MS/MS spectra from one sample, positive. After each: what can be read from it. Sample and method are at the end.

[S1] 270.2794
55.0548:4[C4H7+] 57.0704:11[C4H9+] 69.0702:6[C5H9+] 70.0654:4[C4H8N+] 71.0859:6[C5H11+] 83.0855:6[C6H11+] 84.0809:4[C5H10N+] 95.0856:5[C7H11+] 97.1013:5[C7H13+] 102.0913:2[C5H12NO+] 109.1012:4[C8H13+] 158.1539:5[C9H20NO+] 228.2323:55[C14H30NO+] 229.2355:17 270.2789:100[C17H36NO+ (precursor)]
-> C17H36NO+; most likely C17H35NO as [M+H]+. No structure assigned. Retention 5.1 min.

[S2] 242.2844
57.0704:26[C4H9+] 69.0703:2[C5H9+] 71.0858:23[C5H11+] 72.0891:1 81.0700:1 85.1012:14[C6H13+] 90.9765:1 95.0852:1 97.1011:1[C7H13+] 109.1016:1 119.0856:2 123.0797:1 128.0340:1 178.9596:5 184.8890:9 225.1128:1 242.2842:100[C16H36N+ (precursor)]
-> The ion is C16H36N+. Retention 5.2 min.

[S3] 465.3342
57.0704:52[C4H9+] 69.0703:5[C5H9+] 71.0858:61[C5H11+] 73.0287:14[C3H5O2+] 83.0857:5[C6H11+] 85.1013:52[C6H13+] 87.0441:5[C4H7O2+] 89.0598:100 103.0390:10[C4H7O3+] 133.0859:70 151.0964:6 177.1122:12 195.1223:5 239.1490:49 421.3512:7 447.3469:6 449.3853:22 465.3330:89[C29H46NaO3+ (precursor)]
-> The ion is C29H46NaO3+. Another ion of the same compound would help confirm this. Retention 5.0 min.

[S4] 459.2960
57.0704:7[C4H9+] 81.0336:4[C5H5O+] 127.0389:36[C6H7O3+] 153.0181:10[C7H5O4+] 171.0288:11[C7H7O5+] 199.0236:100[C8H7O6+] 200.0271:8 217.0345:27[C8H9O7+] 273.0966:8[C12H17O7+] 422.3497:12 440.3616:6
-> C24H43O8+; most likely C24H42O8 as [M+H]+. No structure assigned. Retention 5.1 min.
Structure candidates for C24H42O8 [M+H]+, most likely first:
  tetrabutyl butane-1,2,3,4-tetracarboxylate, CCCCOC(=O)CC(C(=O)OCCCC)C(CC(=O)OCCCC)C(=O)OCCCC, p=0.37
  tetrakis(2-methylpropyl) butane-1,2,3,4-tetracarboxylate, CC(C)COC(=O)CC(C(=O)OCC(C)C)C(CC(=O)OCC(C)C)C(=O)OCC(C)C, p=0.13
  tetrabutan-2-yl butane-1,2,3,4-tetracarboxylate, CCC(C)OC(=O)CC(C(=O)OC(C)CC)C(CC(=O)OC(C)CC)C(=O)OC(C)CC, p=0.04
  tetratert-butyl butane-1,2,3,4-tetracarboxylate, CC(C)(C)OC(=O)CC(C(=O)OC(C)(C)C)C(CC(=O)OC(C)(C)C)C(=O)OC(C)(C)C, p=0.03
  other, p=0.43

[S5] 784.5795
69.0702:4[C5H9+] 89.0598:24[C4H9O2+] 133.0859:16[C6H13O3+] 177.1121:5[C8H17O4+] 309.2780:100[C20H37O2+] 310.2813:17
-> C40H82NO13+; most likely C40H78O13 as [M+NH4]+. No structure assigned. Retention 5.3 min.
Structure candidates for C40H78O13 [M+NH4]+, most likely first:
  CCCCCCCCC=CCCCCCCCC(=O)OCCOCCOCCOCCOCCOCCOCCOCCOCCOCCOCCO (in silico), p=0.20
  other, p=0.80

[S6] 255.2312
55.0548:36[C4H7+] 57.0704:100[C4H9+] 69.0702:93[C5H9+] 71.0859:77[C5H11+] 81.0701:67[C6H9+] 83.0857:90[C6H11+] 85.1013:45[C6H13+] 95.0856:61[C7H11+] 97.0648:37[C6H9O+] 97.1012:73[C7H13+] 107.0855:44[C8H11+] 109.1012:43[C8H13+] 121.1012:57[C9H13+] 135.1167:72[C10H15+] 149.1326:57 163.1482:45 219.2110:80[C16H27+] 237.2213:39[C16H29O+]
-> The ion is C16H31O2+. Retention 5.0 min.

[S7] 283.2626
57.0704:85[C4H9+] 69.0702:81[C5H9+] 71.0858:61[C5H11+] 81.0700:84[C6H9+] 83.0857:81[C6H11+] 89.0598:70 93.0700:37[C7H9+] 95.0855:63[C7H11+] 97.1012:85[C7H13+] 107.0853:40[C8H11+] 109.1012:47[C8H13+] 121.1012:75[C9H13+] 133.0858:40 135.1167:77[C10H15+] 149.1324:53[C11H17+] 219.2110:100[C16H27+] 237.2215:67 242.2843:73
-> Tentative: FA 18:1 (C18H34O2, [M+H]+). Retention 5.1 min.

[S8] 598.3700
57.0704:52[C4H9+] 71.0858:58[C5H11+] 73.0287:46[C3H5O2+] 81.0700:11[C6H9+] 83.0856:18[C6H11+] 85.1013:42[C6H13+] 89.0598:100[C4H9O2+] 95.0856:13[C7H11+] 97.1012:30[C7H13+] 125.0960:33[C8H13O+] 133.0859:68[C6H13O3+] 153.0910:15[C9H13O2+] 155.0104:14[C3H8O5P+] 177.1122:21[C8H17O4+] 189.1120:24[C9H17O4+] 227.1278:35[C12H19O4+] 483.3681:75 484.3716:24
-> The ion is C28H57NO10P+. Retention 5.0 min.

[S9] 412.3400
57.0704:53[C4H9+] 69.0702:16[C5H9+] 71.0858:48[C5H11+] 81.0701:25[C6H9+] 83.0858:14[C6H11+] 85.1013:33[C6H13+] 89.0597:34 93.0700:15[C7H9+] 95.0854:19[C7H11+] 109.1014:13[C8H13+] 121.0647:68[C8H9O+] 121.1012:17[C9H13+] 123.1171:10[C9H15+] 133.0857:21 165.0910:55[C10H13O2+] 227.1279:100[C12H19O4+] 228.1304:14 393.3509:11
-> C24H46NO4+; most likely C24H42O4 as [M+NH4]+. No structure assigned. Retention 5.1 min.
Structure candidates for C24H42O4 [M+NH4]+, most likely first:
  2-[2-(2-dodecoxyethoxy)ethoxy]ethoxybenzene, CCCCCCCCCCCCOCCOCCOCCOc1ccccc1, p=0.16
  other, p=0.84

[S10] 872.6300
69.0703:5[C5H9+] 87.0442:7[C4H7O2+] 89.0598:38[C4H9O2+] 95.0857:4[C7H11+] 133.0860:21[C6H13O3+] 177.1124:5[C8H17O4+] 309.2780:100[C20H37O2+] 310.2817:17
-> C44H90NO15+; most likely C44H86O15 as [M+NH4]+. No structure assigned. Retention 5.2 min.
Structure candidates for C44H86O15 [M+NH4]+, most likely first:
  CCCCCCCCC=CCCCCCCCC(=O)OCCOCCOCCOCCOCCOCCOCCOCCOCCOCCOCCOCCOCCO (in silico), p=0.20
  other, p=0.80

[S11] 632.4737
57.0704:36[C4H9+] 71.0858:25[C5H11+] 85.1013:17[C6H13+] 87.0442:15[C4H7O2+] 89.0598:100 90.0630:5 121.0647:23[C8H9O+] 133.0859:67 147.0805:8[C10H11O+] 165.0910:15[C10H13O2+] 177.1123:18 209.1167:6[C12H17O3+] 289.2522:16[C20H33O+] 333.2780:18[C22H37O2+] 334.2811:5 447.2575:5 447.3450:5 615.4470:4[C34H63O9+]
-> Level 3: related to the [M+NH4]+ ion of Nonoxynol-9, CCCCCCCCCc1ccc(OCCOCCOCCOCCOCCOCCOCCOCCOCCO)cc1, with +CH2 -O (-1.9793 Da). Formula C34H62O9, [M+NH4]+. The scaffold is a hypothesis. Retention 5.0 min.

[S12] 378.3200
57.0704:100[C4H9+] 58.0738:6 71.0858:16[C5H11+] 73.0287:35[C3H5O2+] 85.1013:12[C6H13+] 89.0598:28 100.0757:9 133.0859:8 151.0966:25[C6H15O4+] 156.1384:62[C9H18NO+] 157.1418:7 179.0915:6[C7H15O5+] 337.1036:6
-> The ion is C20H44NO5+. Retention 5.2 min.

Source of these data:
Sample origin: Homo sapiens
Mass spectrometer: Q Exactive
Run details: extract: ethanol-water (9:1); material: oral cavity swab; method: C18 reverse phase, positive ESI, Q Exactive; time: day 8
MassIVE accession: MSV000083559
